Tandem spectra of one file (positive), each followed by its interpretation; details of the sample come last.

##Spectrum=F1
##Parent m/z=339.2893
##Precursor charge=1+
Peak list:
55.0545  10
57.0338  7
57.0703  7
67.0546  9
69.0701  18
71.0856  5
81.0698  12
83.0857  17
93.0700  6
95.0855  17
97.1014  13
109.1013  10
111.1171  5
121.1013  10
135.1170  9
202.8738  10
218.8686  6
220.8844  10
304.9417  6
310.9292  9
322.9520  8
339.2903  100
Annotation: Ion formula C21H39O3+; adduct and structure open. (p = 1.00). Elutes at 16.3 min. Energy setting: 32.
Fragment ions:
m/z 339.2903 precursor
m/z 135.1170 C10H15+
m/z 121.1013 C9H13+
m/z 111.1171 C8H15+
m/z 109.1013 C8H13+
m/z 97.1014 C7H13+
m/z 95.0855 C7H11+
m/z 93.0700 C7H9+
m/z 83.0857 C6H11+
m/z 81.0698 C6H9+
m/z 71.0856 C5H11+
m/z 69.0701 C5H9+
m/z 67.0546 C5H7+
m/z 57.0703 C4H9+
m/z 57.0338 C3H5O+
m/z 55.0545 C4H7+

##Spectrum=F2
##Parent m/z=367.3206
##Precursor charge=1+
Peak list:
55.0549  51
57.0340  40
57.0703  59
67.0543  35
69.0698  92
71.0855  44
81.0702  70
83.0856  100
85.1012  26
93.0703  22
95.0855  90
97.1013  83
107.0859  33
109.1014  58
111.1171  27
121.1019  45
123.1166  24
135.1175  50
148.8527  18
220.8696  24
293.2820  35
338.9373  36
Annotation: Ion formula C23H43O3+; adduct and structure open. (p = 1.00). Elutes at 16.3 min. Energy setting: 32.
Fragment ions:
m/z 135.1175 C10H15+
m/z 123.1166 C9H15+
m/z 121.1019 C9H13+
m/z 111.1171 C8H15+
m/z 109.1014 C8H13+
m/z 107.0859 C8H11+
m/z 97.1013 C7H13+
m/z 95.0855 C7H11+
m/z 93.0703 C7H9+
m/z 85.1012 C6H13+
m/z 83.0856 C6H11+
m/z 81.0702 C6H9+
m/z 71.0855 C5H11+
m/z 69.0698 C5H9+
m/z 67.0543 C5H7+
m/z 57.0703 C4H9+
m/z 57.0340 C3H5O+
m/z 55.0549 C4H7+

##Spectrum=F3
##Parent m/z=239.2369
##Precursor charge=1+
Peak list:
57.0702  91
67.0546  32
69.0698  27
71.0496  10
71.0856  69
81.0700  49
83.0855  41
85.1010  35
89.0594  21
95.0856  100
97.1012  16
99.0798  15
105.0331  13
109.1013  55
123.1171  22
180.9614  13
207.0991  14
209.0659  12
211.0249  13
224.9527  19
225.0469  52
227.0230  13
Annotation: Ion formula C16H31O+; adduct and structure open. (p = 1.00). Elutes at 16.3 min. Energy setting: 32.
Fragment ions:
m/z 123.1171 C9H15+
m/z 109.1013 C8H13+
m/z 99.0798 C6H11O+
m/z 97.1012 C7H13+
m/z 95.0856 C7H11+
m/z 85.1010 C6H13+
m/z 83.0855 C6H11+
m/z 81.0700 C6H9+
m/z 71.0856 C5H11+
m/z 71.0496 C4H7O+
m/z 69.0698 C5H9+
m/z 67.0546 C5H7+
m/z 57.0702 C4H9+

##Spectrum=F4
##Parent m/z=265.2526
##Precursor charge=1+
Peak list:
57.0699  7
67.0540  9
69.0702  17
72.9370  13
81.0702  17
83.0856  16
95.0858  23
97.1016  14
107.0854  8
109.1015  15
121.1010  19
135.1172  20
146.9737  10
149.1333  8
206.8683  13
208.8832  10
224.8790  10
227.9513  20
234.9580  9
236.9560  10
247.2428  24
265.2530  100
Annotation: Ion formula C18H33O+; adduct and structure open. (p = 1.00). Elutes at 16.3 min. Energy setting: 32.
Fragment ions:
m/z 265.2530 precursor
m/z 247.2428 C18H31+ loss of H2O
m/z 149.1333 C11H17+
m/z 135.1172 C10H15+
m/z 121.1010 C9H13+
m/z 109.1015 C8H13+
m/z 107.0854 C8H11+
m/z 97.1016 C7H13+
m/z 95.0858 C7H11+
m/z 83.0856 C6H11+
m/z 81.0702 C6H9+
m/z 69.0702 C5H9+
m/z 67.0540 C5H7+
m/z 57.0699 C4H9+

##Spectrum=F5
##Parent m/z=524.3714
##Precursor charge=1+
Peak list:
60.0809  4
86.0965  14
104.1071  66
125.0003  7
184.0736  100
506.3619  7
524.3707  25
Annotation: lysophosphatidylcholine; LPC 18:0; C26H54NO7P; [M+H]+. Branching and the place of the chain on the backbone are not determined. Elutes at 16.3 min. Energy setting: 32.
Fragment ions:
m/z 524.3707 precursor
m/z 506.3619 C26H53NO6P+ loss of H2O
m/z 184.0736 C5H15NO4P+
m/z 125.0003 C2H6O4P+
m/z 104.1071 C5H14NO+
m/z 86.0965 C5H12N+

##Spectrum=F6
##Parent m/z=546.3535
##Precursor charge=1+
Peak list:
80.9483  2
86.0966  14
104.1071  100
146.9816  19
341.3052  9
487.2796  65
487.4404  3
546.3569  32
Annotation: LPC 18:0, C26H54NO7P, [M+Na]+ (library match). The spectrum gives chain length, not branching or attachment site. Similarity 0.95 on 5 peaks. Elutes at 16.3 min. Energy setting: 32.
Fragment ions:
m/z 546.3569 precursor
m/z 487.2796 C23H45NaO7P+ loss of C3H9N
m/z 341.3052 C21H41O3+
m/z 146.9816 C2H5NaO4P+
m/z 104.1071 C5H14NO+
m/z 86.0966 C5H12N+

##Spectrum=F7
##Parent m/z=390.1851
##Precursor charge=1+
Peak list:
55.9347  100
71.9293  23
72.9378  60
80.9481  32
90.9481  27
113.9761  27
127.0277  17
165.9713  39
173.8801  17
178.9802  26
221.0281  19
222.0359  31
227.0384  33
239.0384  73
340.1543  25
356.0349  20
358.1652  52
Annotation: No confident match or formula. Elutes at 16.3 min. Energy setting: 32.

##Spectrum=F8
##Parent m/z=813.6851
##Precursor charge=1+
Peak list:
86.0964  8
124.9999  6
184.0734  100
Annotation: SM 42:2;O2, C47H93N2O6P, [M+H]+; sphingomyelin by its class-specific fragments. Only the total of carbons and double bonds is known. Elutes at 16.4 min. Energy setting: 32.
Fragment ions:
m/z 184.0734 C5H15NO4P+
m/z 124.9999 C2H6O4P+
m/z 86.0964 C5H12N+

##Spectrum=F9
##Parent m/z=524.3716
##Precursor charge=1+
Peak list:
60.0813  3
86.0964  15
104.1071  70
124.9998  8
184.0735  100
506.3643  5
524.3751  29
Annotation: LPC 18:0, C26H54NO7P, [M+H]+; lysophosphatidylcholine by its class-specific fragments. Branching and the place of the chain on the backbone are not determined. Elutes at 16.4 min. Energy setting: 32.
Fragment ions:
m/z 524.3751 precursor
m/z 184.0735 C5H15NO4P+
m/z 124.9998 C2H6O4P+
m/z 104.1071 C5H14NO+
m/z 86.0964 C5H12N+

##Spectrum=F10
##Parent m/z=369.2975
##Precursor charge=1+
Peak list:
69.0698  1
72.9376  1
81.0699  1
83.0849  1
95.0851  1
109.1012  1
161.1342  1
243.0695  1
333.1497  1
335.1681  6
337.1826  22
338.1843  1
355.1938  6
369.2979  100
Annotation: Unknown. Elutes at 16.4 min. Energy setting: 32.

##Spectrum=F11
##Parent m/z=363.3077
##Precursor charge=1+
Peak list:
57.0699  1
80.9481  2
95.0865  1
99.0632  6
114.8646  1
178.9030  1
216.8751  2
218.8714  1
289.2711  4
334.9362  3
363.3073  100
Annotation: No annotation. Elutes at 16.4 min. Energy setting: 32.

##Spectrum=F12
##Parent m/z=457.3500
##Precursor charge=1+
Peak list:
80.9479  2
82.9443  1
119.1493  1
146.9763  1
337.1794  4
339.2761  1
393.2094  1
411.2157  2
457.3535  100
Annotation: Not annotated. Elutes at 16.4 min. Energy setting: 32.

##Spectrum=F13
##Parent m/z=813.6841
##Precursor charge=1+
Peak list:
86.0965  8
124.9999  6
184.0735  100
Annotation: Lipid SM 42:2;O2 (C47H93N2O6P, [M+H]+); chains and positions are not fixed. (p = 0.99). Elutes at 16.4 min. Energy setting: 32.
Fragment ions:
m/z 184.0735 C5H15NO4P+
m/z 124.9999 C2H6O4P+
m/z 86.0965 C5H12N+

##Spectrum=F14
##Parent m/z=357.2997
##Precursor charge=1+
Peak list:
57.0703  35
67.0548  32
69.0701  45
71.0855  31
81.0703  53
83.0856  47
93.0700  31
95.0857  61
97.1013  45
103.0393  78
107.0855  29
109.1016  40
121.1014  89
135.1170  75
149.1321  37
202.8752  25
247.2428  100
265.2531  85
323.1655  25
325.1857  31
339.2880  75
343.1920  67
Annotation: [M+H]+ of C21H40O4. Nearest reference: MG 18:1; the fit is partial. Double-bond position and branching are not determined. Elutes at 16.4 min. Energy setting: 32.
Fragment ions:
m/z 265.2531 C18H33O+ loss of C3H8O3
m/z 247.2428 C18H31+
m/z 149.1321 C11H17+
m/z 135.1170 C10H15+
m/z 121.1014 C9H13+
m/z 109.1016 C8H13+
m/z 107.0855 C8H11+
m/z 97.1013 C7H13+
m/z 95.0857 C7H11+
m/z 93.0700 C7H9+
m/z 83.0856 C6H11+
m/z 81.0703 C6H9+
m/z 71.0855 C5H11+
m/z 69.0701 C5H9+
m/z 67.0548 C5H7+
m/z 57.0703 C4H9+

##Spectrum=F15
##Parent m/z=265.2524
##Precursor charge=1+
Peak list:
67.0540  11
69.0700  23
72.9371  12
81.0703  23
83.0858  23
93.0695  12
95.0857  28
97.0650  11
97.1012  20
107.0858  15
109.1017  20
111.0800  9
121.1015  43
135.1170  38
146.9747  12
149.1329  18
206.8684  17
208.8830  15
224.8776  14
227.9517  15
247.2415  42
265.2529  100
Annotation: Ion formula C18H33O+; adduct and structure open. May be an in-source fragment. (p = 1.00). Elutes at 16.4 min. Energy setting: 32.
Fragment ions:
m/z 265.2529 precursor
m/z 247.2415 C18H31+ loss of H2O
m/z 149.1329 C11H17+
m/z 135.1170 C10H15+
m/z 121.1015 C9H13+
m/z 111.0800 C7H11O+
m/z 109.1017 C8H13+
m/z 107.0858 C8H11+
m/z 97.1012 C7H13+
m/z 97.0650 C6H9O+
m/z 95.0857 C7H11+
m/z 93.0695 C7H9+
m/z 83.0858 C6H11+
m/z 81.0703 C6H9+
m/z 69.0700 C5H9+
m/z 67.0540 C5H7+

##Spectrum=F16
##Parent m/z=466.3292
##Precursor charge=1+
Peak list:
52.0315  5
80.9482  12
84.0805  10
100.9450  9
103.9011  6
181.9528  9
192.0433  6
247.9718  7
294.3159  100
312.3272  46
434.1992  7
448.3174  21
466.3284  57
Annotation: Likely formula C23H48NO6P ([M+H]+, ion C23H49NO6P+). (p = 0.93). Elutes at 16.5 min. Energy setting: 32.
Fragment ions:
m/z 466.3284 precursor
m/z 448.3174 C23H47NO5P+ loss of H2O
m/z 312.3272 C20H42NO+
m/z 294.3159 C20H40N+
m/z 84.0805 C5H10N+

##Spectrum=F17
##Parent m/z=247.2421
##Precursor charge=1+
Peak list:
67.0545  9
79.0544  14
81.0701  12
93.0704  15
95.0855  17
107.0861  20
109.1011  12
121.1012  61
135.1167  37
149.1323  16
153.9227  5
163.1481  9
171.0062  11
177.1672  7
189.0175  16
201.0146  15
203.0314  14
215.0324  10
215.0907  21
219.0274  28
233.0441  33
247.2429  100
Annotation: Ion formula C18H31+; adduct and structure open. May be an in-source fragment. (p = 0.95). Elutes at 16.5 min. Energy setting: 32.
Fragment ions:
m/z 247.2429 precursor
m/z 163.1481 C12H19+ loss of C6H12
m/z 149.1323 C11H17+ loss of C7H14
m/z 135.1167 C10H15+
m/z 121.1012 C9H13+
m/z 109.1011 C8H13+
m/z 107.0861 C8H11+
m/z 95.0855 C7H11+
m/z 93.0704 C7H9+
m/z 81.0701 C6H9+
m/z 79.0544 C6H7+
m/z 67.0545 C5H7+

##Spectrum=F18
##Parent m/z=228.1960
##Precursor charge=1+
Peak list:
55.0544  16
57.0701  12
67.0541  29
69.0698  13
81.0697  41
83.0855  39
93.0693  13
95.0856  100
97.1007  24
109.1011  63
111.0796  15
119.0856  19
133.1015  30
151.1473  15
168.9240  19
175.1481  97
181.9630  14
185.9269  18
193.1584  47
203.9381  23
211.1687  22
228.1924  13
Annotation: Ion formula C13H26NO2+; adduct and structure open. (p = 1.00). Elutes at 16.5 min. Energy setting: 32.
Fragment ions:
m/z 211.1687 C13H23O2+ loss of NH3
m/z 193.1584 C13H21O+ loss of H2O + NH3
m/z 175.1481 C13H19+ loss of 2 H2O + NH3
m/z 151.1473 C11H19+ loss of C2H7NO2
m/z 133.1015 C10H13+ loss of C3H13NO2
m/z 119.0856 C9H11+
m/z 111.0796 C7H11O+
m/z 109.1011 C8H13+
m/z 97.1007 C7H13+
m/z 95.0856 C7H11+
m/z 93.0693 C7H9+
m/z 83.0855 C6H11+
m/z 81.0697 C6H9+
m/z 69.0698 C5H9+
m/z 67.0541 C5H7+
m/z 57.0701 C4H9+
m/z 55.0544 C4H7+

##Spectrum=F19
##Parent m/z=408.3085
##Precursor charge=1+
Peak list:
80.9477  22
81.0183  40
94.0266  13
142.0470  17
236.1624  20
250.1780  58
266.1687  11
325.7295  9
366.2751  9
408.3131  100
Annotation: Unassigned. Elutes at 16.5 min. Energy setting: 32.

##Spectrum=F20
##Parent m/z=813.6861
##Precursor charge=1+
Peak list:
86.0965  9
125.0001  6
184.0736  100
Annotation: Lipid: SM 42:2;O2 (C47H93N2O6P, [M+H]+). Only the total of carbons and double bonds is known. Elutes at 16.5 min. Energy setting: 32.
Fragment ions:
m/z 184.0736 C5H15NO4P+
m/z 125.0001 C2H6O4P+
m/z 86.0965 C5H12N+

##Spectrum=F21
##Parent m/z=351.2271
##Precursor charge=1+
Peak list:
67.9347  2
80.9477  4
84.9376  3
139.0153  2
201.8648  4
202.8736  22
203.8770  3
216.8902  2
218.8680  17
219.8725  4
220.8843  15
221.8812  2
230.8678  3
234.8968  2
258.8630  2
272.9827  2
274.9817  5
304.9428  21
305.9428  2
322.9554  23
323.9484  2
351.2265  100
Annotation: Unknown. Elutes at 16.6 min. Energy setting: 32.

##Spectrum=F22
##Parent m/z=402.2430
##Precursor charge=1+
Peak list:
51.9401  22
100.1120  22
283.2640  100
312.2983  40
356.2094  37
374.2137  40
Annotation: Unknown. Elutes at 16.6 min. Energy setting: 32.

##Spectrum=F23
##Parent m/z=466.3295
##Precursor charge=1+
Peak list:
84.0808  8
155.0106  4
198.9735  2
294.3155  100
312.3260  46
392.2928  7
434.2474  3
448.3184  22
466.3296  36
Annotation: Likely formula C23H48NO6P ([M+H]+, ion C23H49NO6P+). (p = 0.96). Elutes at 16.6 min. Energy setting: 32.
Fragment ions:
m/z 466.3296 precursor
m/z 448.3184 C23H47NO5P+ loss of H2O
m/z 392.2928 C20H43NO4P+ loss of C3H6O2
m/z 312.3260 C20H42NO+
m/z 294.3155 C20H40N+
m/z 155.0106 C3H8O5P+
m/z 84.0808 C5H10N+

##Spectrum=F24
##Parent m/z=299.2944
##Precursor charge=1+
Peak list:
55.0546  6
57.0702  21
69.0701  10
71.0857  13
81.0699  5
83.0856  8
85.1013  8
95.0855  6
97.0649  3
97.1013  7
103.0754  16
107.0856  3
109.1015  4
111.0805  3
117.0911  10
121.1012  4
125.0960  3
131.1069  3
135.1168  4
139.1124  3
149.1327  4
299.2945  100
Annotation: Ion formula C19H39O2+; adduct and structure open. (p = 1.00). Elutes at 16.6 min. Energy setting: 32.
Fragment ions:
m/z 299.2945 precursor
m/z 149.1327 C11H17+
m/z 139.1124 C9H15O+
m/z 135.1168 C10H15+
m/z 131.1069 C7H15O2+
m/z 125.0960 C8H13O+
m/z 121.1012 C9H13+
m/z 117.0911 C6H13O2+
m/z 111.0805 C7H11O+
m/z 109.1015 C8H13+
m/z 107.0856 C8H11+
m/z 103.0754 C5H11O2+
m/z 97.1013 C7H13+
m/z 97.0649 C6H9O+
m/z 95.0855 C7H11+
m/z 85.1013 C6H13+
m/z 83.0856 C6H11+
m/z 81.0699 C6H9+
m/z 71.0857 C5H11+
m/z 69.0701 C5H9+
m/z 57.0702 C4H9+
m/z 55.0546 C4H7+

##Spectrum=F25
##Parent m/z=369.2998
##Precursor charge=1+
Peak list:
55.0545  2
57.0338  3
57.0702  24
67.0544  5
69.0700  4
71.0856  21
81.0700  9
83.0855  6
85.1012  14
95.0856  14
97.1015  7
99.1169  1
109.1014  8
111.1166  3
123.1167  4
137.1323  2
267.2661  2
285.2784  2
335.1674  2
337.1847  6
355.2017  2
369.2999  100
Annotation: Likely formula C22H40O4 ([M+H]+, ion C22H41O4+). (p = 0.75). Elutes at 16.6 min. Energy setting: 32.
Fragment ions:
m/z 369.2999 precursor
m/z 285.2784 C18H37O2+ loss of C4H4O2
m/z 137.1323 C10H17+
m/z 123.1167 C9H15+
m/z 111.1166 C8H15+
m/z 109.1014 C8H13+
m/z 99.1169 C7H15+
m/z 97.1015 C7H13+
m/z 95.0856 C7H11+
m/z 85.1012 C6H13+
m/z 83.0855 C6H11+
m/z 81.0700 C6H9+
m/z 71.0856 C5H11+
m/z 69.0700 C5H9+
m/z 67.0544 C5H7+
m/z 57.0702 C4H9+
m/z 57.0338 C3H5O+
m/z 55.0545 C4H7+
Chance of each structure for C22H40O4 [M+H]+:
0.27 [(3S)-2-oxooxolan-3-yl] octadecanoate, CCCCCCCCCCCCCCCCCC(=O)OC1CCOC1=O
0.73 none of these

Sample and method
Source: Homo sapiens
Acquired on: Thermo Q Exactive HF-X Orbitrap
Preparation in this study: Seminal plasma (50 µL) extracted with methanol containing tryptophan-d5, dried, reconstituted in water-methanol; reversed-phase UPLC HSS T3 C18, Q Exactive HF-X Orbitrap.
Sample: birth outcome: Not-live birth; material: seminal plasma; clinical group: low semen quality; chromatography: Reversed phase; Acquity UPLC HSS T3 C18 (100 x 2.1mm, 1.8um); seminal quality: LSQ
Title: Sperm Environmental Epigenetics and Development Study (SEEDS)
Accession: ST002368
